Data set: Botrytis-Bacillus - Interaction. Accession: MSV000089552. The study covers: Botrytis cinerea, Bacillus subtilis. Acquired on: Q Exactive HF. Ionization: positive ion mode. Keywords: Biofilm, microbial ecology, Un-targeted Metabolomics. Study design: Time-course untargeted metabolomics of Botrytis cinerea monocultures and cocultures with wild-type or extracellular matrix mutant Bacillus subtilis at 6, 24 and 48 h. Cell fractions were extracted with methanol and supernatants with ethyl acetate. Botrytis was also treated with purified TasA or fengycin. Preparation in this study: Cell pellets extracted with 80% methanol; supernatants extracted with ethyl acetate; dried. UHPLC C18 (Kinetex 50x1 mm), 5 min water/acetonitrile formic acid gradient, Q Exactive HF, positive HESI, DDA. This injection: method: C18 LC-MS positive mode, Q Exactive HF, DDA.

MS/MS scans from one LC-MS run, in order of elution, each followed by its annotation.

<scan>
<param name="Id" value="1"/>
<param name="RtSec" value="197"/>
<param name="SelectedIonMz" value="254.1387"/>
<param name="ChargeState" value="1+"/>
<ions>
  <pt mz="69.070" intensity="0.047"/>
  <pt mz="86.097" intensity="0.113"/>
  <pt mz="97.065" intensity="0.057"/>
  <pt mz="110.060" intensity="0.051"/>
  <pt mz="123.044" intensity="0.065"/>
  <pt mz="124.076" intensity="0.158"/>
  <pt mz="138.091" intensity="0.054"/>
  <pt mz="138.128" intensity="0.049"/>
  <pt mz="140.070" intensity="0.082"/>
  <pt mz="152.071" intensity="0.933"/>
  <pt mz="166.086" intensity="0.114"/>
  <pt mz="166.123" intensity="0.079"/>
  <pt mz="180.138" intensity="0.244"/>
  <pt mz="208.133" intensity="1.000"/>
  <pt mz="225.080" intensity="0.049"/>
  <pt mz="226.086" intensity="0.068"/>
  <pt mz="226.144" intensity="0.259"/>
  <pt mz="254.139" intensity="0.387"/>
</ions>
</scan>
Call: Composition C13H20NO4+; not identified further. Confidence 0.99.
Fragment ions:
  254.139 C13H20NO4+ precursor
  226.144 C12H20NO3+
  208.133 C12H18NO2+
  180.138 C11H18NO+
  166.123 C10H16NO+
  166.086 C9H12NO2+
  152.071 C8H10NO2+
  140.070 C7H10NO2+
  138.128 C9H16N+
  138.091 C8H12NO+
  124.076 C7H10NO+
  123.044 C7H7O2+
  110.060 C6H8NO+
  97.065 C6H9O+
  86.097 C5H12N+
  69.070 C5H9+

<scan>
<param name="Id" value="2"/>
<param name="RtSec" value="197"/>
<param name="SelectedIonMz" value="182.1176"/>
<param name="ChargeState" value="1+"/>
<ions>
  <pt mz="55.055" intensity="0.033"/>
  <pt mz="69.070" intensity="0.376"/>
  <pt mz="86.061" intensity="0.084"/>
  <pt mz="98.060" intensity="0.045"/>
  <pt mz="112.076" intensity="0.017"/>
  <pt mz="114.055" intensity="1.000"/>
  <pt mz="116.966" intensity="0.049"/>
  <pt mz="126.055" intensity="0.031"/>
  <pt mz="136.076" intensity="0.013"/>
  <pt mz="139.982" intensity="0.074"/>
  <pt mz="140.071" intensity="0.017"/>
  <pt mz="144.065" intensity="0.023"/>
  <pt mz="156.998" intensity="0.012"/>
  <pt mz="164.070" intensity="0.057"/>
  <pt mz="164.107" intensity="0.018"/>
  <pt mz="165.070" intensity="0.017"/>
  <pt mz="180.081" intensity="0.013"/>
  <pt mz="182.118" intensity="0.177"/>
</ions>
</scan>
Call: Composition C10H16NO2+; not identified further. Confidence 1.00.
Fragment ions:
  182.118 C10H16NO2+ precursor
  114.055 C5H8NO2+
  98.060 C5H8NO+
  86.061 C4H8NO+
  69.070 C5H9+

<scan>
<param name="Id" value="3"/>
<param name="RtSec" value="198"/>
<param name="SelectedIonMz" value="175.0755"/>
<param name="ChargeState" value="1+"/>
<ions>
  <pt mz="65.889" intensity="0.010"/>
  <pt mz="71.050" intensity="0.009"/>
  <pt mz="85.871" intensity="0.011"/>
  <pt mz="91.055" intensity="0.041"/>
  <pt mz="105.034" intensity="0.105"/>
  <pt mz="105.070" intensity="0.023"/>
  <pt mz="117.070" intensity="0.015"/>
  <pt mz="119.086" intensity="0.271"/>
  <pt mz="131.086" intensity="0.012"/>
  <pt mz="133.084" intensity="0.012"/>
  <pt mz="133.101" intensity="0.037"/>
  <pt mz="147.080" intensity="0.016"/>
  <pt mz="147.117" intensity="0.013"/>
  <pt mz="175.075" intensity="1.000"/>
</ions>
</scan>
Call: Composition C11H11O2+; not identified further. Confidence 1.00.
Fragment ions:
  175.075 C11H11O2+ precursor
  147.080 C10H11O+
  131.086 C10H11+
  119.086 C9H11+
  117.070 C9H9+
  105.070 C8H9+
  105.034 C7H5O+
  91.055 C7H7+

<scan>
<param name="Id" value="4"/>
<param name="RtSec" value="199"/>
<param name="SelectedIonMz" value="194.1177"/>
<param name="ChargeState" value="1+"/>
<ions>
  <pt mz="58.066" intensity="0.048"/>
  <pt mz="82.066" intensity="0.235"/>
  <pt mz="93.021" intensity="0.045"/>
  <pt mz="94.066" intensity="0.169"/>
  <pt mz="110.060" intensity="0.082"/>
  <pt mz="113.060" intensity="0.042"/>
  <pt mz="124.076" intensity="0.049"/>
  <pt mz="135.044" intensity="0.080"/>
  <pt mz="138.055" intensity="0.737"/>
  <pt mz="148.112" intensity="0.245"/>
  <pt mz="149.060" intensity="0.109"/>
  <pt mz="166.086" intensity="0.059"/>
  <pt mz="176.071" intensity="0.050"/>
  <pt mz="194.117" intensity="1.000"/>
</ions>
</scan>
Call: Composition C11H16NO2+; not identified further. Possibly formed in the source. Confidence 1.00.
Fragment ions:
  194.117 C11H16NO2+ precursor
  166.086 C9H12NO2+
  149.060 C9H9O2+
  148.112 C10H14N+
  138.055 C7H8NO2+
  135.044 C8H7O2+
  124.076 C7H10NO+
  113.060 C6H9O2+
  110.060 C6H8NO+
  94.066 C6H8N+
  82.066 C5H8N+
  58.066 C3H8N+

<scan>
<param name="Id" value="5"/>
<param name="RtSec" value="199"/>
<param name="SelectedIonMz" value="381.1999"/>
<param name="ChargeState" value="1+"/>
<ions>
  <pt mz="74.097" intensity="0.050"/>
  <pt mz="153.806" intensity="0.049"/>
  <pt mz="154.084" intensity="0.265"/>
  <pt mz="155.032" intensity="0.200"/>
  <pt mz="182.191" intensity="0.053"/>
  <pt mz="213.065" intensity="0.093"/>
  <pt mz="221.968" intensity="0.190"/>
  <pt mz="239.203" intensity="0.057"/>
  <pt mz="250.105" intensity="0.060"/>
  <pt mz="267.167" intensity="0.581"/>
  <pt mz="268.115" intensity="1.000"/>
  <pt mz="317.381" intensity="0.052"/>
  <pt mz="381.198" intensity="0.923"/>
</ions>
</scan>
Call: No annotation.

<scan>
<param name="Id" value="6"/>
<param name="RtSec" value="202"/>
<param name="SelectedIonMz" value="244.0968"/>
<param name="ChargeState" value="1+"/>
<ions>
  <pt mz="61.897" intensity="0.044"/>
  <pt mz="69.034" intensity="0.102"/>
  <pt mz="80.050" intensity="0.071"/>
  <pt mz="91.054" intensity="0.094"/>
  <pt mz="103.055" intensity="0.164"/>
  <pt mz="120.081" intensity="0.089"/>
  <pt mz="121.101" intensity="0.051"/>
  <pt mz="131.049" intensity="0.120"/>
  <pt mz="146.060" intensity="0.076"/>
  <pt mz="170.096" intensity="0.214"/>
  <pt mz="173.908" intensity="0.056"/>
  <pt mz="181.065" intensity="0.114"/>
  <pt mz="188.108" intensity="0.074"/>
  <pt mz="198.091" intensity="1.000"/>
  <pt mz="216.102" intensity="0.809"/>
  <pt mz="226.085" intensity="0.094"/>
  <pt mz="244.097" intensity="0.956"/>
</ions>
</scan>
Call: Composition C14H14NO3+; not identified further. Confidence 1.00.
Chance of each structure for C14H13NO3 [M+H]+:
  2-(2-formylpyrrol-1-yl)-3-phenylpropanoic acid, O=Cc1cccn1C(Cc1ccccc1)C(=O)O (18%)
  something else (82%)
Fragment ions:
  244.097 C14H14NO3+ precursor
  216.102 C13H14NO2+
  198.091 C13H12NO+
  188.108 C12H14NO+
  181.065 C13H9O+
  170.096 C12H12N+
  146.060 C9H8NO+
  131.049 C9H7O+
  120.081 C8H10N+
  103.055 C8H7+
  91.054 C7H7+
  80.050 C5H6N+
  69.034 C4H5O+

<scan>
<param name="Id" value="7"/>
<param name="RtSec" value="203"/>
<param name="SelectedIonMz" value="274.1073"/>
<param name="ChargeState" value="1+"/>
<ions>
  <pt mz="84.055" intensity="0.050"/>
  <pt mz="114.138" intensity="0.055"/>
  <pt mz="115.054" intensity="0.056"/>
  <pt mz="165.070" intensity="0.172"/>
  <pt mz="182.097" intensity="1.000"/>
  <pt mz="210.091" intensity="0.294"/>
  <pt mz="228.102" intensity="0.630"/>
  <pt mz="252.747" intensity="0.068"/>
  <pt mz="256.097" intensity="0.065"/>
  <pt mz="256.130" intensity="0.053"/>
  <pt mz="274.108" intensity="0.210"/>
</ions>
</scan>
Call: Composition C15H16NO4+; not identified further. Confidence 1.00.
Fragment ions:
  274.108 C15H16NO4+ precursor
  256.097 C15H14NO3+
  228.102 C14H14NO2+
  210.091 C14H12NO+
  182.097 C13H12N+
  165.070 C13H9+
  115.054 C9H7+

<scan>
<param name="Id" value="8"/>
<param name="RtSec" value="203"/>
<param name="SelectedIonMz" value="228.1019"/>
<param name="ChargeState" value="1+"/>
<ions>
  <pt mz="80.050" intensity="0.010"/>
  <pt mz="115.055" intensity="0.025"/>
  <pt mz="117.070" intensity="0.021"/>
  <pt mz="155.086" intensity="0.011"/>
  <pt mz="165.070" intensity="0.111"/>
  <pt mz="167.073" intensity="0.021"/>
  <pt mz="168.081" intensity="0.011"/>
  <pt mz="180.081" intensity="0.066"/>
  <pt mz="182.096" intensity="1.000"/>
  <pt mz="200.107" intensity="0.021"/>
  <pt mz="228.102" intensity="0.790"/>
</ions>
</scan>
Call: Composition C14H14NO2+; not identified further. Confidence 1.00.
Fragment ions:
  228.102 C14H14NO2+ precursor
  182.096 C13H12N+
  180.081 C13H10N+
  165.070 C13H9+

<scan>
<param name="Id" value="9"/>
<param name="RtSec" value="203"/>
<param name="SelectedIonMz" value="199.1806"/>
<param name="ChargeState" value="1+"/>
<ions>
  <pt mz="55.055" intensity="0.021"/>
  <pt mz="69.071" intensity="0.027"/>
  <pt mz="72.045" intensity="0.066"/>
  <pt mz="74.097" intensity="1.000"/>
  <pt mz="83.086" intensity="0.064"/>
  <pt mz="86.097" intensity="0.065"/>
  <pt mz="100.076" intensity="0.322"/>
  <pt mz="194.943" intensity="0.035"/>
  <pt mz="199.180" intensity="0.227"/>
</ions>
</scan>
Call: Likely formula C11H22N2O ([M+H]+, ion C11H23N2O+). Confidence 0.96.
Chance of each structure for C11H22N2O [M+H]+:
  3-cyclohexyl-1,1-diethylurea, CCN(CC)C(=O)NC1CCCCC1 (20%)
  something else (80%)
Fragment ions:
  199.180 C11H23N2O+ precursor
  100.076 C5H10NO+
  86.097 C5H12N+
  83.086 C6H11+
  74.097 C4H12N+
  72.045 C3H6NO+

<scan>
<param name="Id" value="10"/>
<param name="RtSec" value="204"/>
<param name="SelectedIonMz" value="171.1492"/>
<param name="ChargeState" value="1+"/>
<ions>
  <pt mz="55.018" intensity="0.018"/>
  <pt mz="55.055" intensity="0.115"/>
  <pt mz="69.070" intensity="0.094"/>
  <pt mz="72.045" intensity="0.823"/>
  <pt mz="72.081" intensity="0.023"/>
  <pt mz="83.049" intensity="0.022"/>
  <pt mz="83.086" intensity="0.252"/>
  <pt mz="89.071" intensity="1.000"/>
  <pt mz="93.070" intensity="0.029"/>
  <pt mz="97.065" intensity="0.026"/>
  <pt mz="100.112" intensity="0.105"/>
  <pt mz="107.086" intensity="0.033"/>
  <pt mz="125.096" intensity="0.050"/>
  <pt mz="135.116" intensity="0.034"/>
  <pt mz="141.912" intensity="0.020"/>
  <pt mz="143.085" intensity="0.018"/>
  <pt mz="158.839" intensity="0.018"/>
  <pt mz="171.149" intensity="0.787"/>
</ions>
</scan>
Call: Likely formula C9H18N2O ([M+H]+, ion C9H19N2O+). Confidence 0.91.
Chance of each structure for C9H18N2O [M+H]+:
  3-Cyclohexyl-1,1-dimethylurea, CN(C)C(=O)NC1CCCCC1 (49%)
  something else (51%)
Fragment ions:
  171.149 C9H19N2O+ precursor
  125.096 C8H13O+
  100.112 C6H14N+
  89.071 C3H9N2O+
  83.086 C6H11+
  72.045 C3H6NO+
  69.070 C5H9+
  55.055 C4H7+

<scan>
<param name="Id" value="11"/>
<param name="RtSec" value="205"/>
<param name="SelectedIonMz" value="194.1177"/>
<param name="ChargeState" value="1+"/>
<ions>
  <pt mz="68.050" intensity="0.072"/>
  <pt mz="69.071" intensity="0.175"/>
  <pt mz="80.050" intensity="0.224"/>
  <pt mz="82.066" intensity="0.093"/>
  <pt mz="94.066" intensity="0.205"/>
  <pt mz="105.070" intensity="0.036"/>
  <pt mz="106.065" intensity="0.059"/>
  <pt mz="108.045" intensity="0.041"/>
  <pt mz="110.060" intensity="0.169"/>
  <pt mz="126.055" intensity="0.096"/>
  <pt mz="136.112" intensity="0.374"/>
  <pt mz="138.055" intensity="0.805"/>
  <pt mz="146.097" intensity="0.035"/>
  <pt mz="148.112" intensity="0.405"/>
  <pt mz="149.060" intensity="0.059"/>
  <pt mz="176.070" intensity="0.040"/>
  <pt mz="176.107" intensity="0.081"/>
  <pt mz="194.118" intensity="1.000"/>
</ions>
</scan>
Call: Composition C11H16NO2+; not identified further. Confidence 1.00.
Fragment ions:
  194.118 C11H16NO2+ precursor
  176.107 C11H14NO+
  149.060 C9H9O2+
  148.112 C10H14N+
  146.097 C10H12N+
  138.055 C7H8NO2+
  136.112 C9H14N+
  126.055 C6H8NO2+
  110.060 C6H8NO+
  108.045 C6H6NO+
  106.065 C7H8N+
  105.070 C8H9+
  94.066 C6H8N+
  82.066 C5H8N+
  80.050 C5H6N+
  69.071 C5H9+
  68.050 C4H6N+

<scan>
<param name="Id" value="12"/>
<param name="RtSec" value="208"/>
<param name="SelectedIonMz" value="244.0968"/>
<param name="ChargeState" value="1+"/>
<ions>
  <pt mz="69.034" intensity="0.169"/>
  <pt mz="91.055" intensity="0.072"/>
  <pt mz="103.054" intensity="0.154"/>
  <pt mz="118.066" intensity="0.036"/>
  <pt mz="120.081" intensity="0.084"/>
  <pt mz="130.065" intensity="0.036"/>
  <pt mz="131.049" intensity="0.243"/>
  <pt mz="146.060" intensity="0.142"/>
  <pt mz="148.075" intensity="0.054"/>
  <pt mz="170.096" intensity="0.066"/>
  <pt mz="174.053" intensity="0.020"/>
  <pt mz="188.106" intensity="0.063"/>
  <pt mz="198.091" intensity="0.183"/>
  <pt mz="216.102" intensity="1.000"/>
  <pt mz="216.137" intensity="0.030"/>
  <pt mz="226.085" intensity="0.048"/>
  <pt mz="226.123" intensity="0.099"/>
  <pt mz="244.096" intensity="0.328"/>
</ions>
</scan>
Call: Composition C14H14NO3+; not identified further. Confidence 1.00.
Fragment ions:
  244.096 C14H14NO3+ precursor
  216.102 C13H14NO2+
  198.091 C13H12NO+
  188.106 C12H14NO+
  170.096 C12H12N+
  148.075 C9H10NO+
  146.060 C9H8NO+
  131.049 C9H7O+
  120.081 C8H10N+
  103.054 C8H7+
  91.055 C7H7+
  69.034 C4H5O+
